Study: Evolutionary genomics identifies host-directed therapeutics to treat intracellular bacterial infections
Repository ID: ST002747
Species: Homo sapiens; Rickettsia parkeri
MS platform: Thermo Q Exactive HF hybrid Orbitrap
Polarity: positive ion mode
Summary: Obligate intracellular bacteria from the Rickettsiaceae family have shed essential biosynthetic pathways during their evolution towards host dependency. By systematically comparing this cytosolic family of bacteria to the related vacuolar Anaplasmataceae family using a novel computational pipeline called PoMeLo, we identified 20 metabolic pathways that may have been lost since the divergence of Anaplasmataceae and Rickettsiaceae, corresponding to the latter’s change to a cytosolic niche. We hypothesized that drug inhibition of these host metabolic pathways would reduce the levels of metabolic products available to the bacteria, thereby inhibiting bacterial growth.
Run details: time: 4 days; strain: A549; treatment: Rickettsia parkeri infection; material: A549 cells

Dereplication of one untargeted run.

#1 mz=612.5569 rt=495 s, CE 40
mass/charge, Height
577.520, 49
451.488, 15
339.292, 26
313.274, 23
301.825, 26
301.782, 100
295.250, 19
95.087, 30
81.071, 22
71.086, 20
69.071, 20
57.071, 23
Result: DG 16:0_18:1, C37H70O5, [M+NH4]+; diacylglycerol by its class-specific fragments.
Assigned peaks: 339.292 = C21H39O3+; 95.087 = C7H11+; 81.071 = C6H9+; 71.086 = C5H11+; 69.071 = C5H9+; 57.071 = C4H9+

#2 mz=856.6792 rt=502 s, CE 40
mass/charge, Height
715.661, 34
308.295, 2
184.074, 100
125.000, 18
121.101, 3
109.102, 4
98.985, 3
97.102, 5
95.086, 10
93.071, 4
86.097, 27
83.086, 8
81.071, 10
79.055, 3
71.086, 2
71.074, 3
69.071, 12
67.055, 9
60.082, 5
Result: Ion formula C49H95NO8P+; adduct and structure open. Likely class: Glycerophospholipids.
Assigned peaks: 184.074 = C5H15NO4P+; 125.000 = C2H6O4P+; 109.102 = C8H13+; 97.102 = C7H13+; 95.086 = C7H11+; 86.097 = C5H12N+; 83.086 = C6H11+; 81.071 = C6H9+; 69.071 = C5H9+; 67.055 = C5H7+; 60.082 = C3H10N+

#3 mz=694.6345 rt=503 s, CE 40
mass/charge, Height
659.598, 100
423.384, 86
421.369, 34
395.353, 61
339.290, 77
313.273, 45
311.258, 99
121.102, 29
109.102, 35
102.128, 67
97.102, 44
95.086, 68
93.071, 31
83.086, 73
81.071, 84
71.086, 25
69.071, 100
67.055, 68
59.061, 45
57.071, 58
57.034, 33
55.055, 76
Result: Ion formula C43H84NO5+; adduct and structure open.
Assigned peaks: 121.102 = C9H13+; 109.102 = C8H13+; 97.102 = C7H13+; 95.086 = C7H11+; 93.071 = C7H9+; 83.086 = C6H11+; 81.071 = C6H9+; 71.086 = C5H11+; 69.071 = C5H9+; 67.055 = C5H7+; 57.071 = C4H9+; 57.034 = C3H5O+; 55.055 = C4H7+

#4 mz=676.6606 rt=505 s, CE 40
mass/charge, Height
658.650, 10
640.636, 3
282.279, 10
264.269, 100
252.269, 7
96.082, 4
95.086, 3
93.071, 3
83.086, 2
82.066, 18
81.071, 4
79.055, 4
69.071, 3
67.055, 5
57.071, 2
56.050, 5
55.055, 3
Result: Cer 18:1;O2/26:1, C44H85NO3, [M+H]+; ceramide by its class-specific fragments.
Assigned peaks: 82.066 = C5H8N+; 81.071 = C6H9+; 67.055 = C5H7+; 56.050 = C3H6N+

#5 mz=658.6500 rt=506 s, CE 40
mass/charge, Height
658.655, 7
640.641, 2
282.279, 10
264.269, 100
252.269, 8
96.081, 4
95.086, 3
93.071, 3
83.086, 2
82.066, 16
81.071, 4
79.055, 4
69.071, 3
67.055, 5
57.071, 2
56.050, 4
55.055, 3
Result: Lipid: Cer 18:1;O2/26:1 (C44H85NO3, [M+H-H2O]+).
Assigned peaks: 658.655 = C44H84NO2+ precursor; 82.066 = C5H8N+; 67.055 = C5H7+; 56.050 = C3H6N+

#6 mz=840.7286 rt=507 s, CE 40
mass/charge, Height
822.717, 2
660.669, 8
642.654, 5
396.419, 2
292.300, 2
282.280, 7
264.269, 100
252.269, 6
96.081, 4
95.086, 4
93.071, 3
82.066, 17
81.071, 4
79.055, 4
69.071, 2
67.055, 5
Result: Level 3: HexCer 18:1;O2/26:0 | C50H97NO8 | [M+H]+.
Assigned peaks: 660.669 = C44H86NO2+; 95.086 = C7H11+; 82.066 = C5H8N+; 67.055 = C5H7+

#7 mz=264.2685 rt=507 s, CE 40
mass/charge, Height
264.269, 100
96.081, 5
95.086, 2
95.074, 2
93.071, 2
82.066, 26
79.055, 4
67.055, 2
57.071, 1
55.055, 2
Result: Ion formula C18H34N+; adduct and structure open. Possibly formed in the source.
Assigned peaks: 264.269 = C18H34N+ precursor; 96.081 = C6H10N+; 95.086 = C7H11+; 93.071 = C7H9+; 82.066 = C5H8N+; 79.055 = C6H7+; 67.055 = C5H7+; 57.071 = C4H9+; 55.055 = C4H7+

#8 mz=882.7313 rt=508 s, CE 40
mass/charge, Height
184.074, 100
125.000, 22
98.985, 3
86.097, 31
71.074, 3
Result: Lipid: PC O-44:3 (C52H100NO7P, [M+H]+).
Assigned peaks: 184.074 = C5H15NO4P+; 125.000 = C2H6O4P+; 86.097 = C5H12N+

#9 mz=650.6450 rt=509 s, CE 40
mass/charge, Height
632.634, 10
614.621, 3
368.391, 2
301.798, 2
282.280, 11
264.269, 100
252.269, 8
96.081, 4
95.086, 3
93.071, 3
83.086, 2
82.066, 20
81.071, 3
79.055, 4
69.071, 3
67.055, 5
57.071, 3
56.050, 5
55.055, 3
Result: Cer 18:1;O2/24:0, C42H83NO3, [M+H]+; ceramide by its class-specific fragments.
Assigned peaks: 96.081 = C6H10N+; 82.066 = C5H8N+; 79.055 = C6H7+; 67.055 = C5H7+; 56.050 = C3H6N+

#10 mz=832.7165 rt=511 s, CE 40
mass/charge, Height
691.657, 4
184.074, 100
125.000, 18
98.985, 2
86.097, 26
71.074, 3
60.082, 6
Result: [M+H]+ of PC O-40:0, C48H98NO7P (rule-based lipid annotation).
Assigned peaks: 184.074 = C5H15NO4P+; 125.000 = C2H6O4P+; 86.097 = C5H12N+; 60.082 = C3H10N+

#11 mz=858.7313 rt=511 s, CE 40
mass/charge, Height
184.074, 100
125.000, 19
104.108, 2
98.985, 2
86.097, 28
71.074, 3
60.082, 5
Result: [M+H]+ of PC O-42:1, C50H100NO7P (rule-based lipid annotation).
Assigned peaks: 184.074 = C5H15NO4P+; 125.000 = C2H6O4P+; 86.097 = C5H12N+; 60.082 = C3H10N+

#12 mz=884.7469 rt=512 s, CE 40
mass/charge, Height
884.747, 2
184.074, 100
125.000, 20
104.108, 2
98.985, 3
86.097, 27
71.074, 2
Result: Level 3: PC O-44:2 | C52H102NO7P | [M+H]+.
Assigned peaks: 884.747 = C52H103NO7P+ precursor; 184.074 = C5H15NO4P+; 125.000 = C2H6O4P+; 86.097 = C5H12N+

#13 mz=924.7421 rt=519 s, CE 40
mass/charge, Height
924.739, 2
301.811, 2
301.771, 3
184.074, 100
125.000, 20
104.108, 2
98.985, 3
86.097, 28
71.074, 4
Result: Level 3: PC 46:3 | C54H102NO8P | [M+H]+.
Assigned peaks: 924.739 = C54H103NO8P+ precursor; 184.074 = C5H15NO4P+; 125.000 = C2H6O4P+; 86.097 = C5H12N+

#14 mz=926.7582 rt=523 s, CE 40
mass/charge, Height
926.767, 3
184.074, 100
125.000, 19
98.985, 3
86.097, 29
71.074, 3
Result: [M+H]+ of PC 46:2, C54H104NO8P (rule-based lipid annotation).
Assigned peaks: 926.767 = C54H105NO8P+ precursor; 184.074 = C5H15NO4P+; 125.000 = C2H6O4P+; 86.097 = C5H12N+

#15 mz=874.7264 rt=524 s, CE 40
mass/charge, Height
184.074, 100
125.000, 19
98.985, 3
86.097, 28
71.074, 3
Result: [M+H]+ of PC 42:0, C50H100NO8P (rule-based lipid annotation).
Assigned peaks: 184.074 = C5H15NO4P+; 125.000 = C2H6O4P+; 86.097 = C5H12N+

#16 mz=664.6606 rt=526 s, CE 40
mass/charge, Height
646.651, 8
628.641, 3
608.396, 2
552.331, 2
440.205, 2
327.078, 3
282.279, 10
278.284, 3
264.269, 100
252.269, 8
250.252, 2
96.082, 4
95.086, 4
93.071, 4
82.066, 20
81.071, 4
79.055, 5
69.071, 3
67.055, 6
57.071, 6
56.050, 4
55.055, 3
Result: Cer 18:1;O2/25:0, C43H85NO3, [M+H]+; ceramide by its class-specific fragments.
Assigned peaks: 96.082 = C6H10N+; 82.066 = C5H8N+; 79.055 = C6H7+; 67.055 = C5H7+; 57.071 = C4H9+; 56.050 = C3H6N+

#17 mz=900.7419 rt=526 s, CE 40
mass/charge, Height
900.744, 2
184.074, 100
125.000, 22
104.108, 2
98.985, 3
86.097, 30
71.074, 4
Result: phosphatidylcholine; PC 44:1; C52H102NO8P; [M+H]+.
Assigned peaks: 900.744 = C52H103NO8P+ precursor; 184.074 = C5H15NO4P+; 125.000 = C2H6O4P+; 86.097 = C5H12N+

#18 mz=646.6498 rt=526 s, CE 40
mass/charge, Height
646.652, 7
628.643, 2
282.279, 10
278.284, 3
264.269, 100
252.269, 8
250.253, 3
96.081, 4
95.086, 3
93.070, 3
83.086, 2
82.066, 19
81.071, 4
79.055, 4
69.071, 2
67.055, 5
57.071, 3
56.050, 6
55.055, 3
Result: Head-group and chain ions give ceramide: Cer 18:1;O2/25:0, C43H85NO3, [M+H-H2O]+.
Assigned peaks: 646.652 = C43H84NO2+ precursor; 82.066 = C5H8N+; 67.055 = C5H7+; 56.050 = C3H6N+

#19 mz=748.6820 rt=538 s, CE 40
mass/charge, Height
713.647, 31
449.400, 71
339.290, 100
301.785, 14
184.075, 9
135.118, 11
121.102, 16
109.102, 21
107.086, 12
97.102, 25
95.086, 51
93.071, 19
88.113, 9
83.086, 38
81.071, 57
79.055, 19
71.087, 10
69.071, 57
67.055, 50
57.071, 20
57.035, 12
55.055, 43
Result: Level 3: DG 18:1_26:2 | C47H86O5 | [M+NH4]+.
Assigned peaks: 713.647 = C47H85O4+; 135.118 = C10H15+; 121.102 = C9H13+; 109.102 = C8H13+; 107.086 = C8H11+; 97.102 = C7H13+; 95.086 = C7H11+; 93.071 = C7H9+; 88.113 = C5H14N+; 83.086 = C6H11+; 81.071 = C6H9+; 79.055 = C6H7+; 71.087 = C5H11+; 69.071 = C5H9+; 67.055 = C5H7+; 57.071 = C4H9+; 57.035 = C3H5O+; 55.055 = C4H7+

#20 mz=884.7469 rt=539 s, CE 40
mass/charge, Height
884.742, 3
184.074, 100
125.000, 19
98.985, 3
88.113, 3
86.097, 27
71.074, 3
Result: Lipid: PC O-44:2 (C52H102NO7P, [M+H]+).
Assigned peaks: 184.074 = C5H15NO4P+; 125.000 = C2H6O4P+; 86.097 = C5H12N+
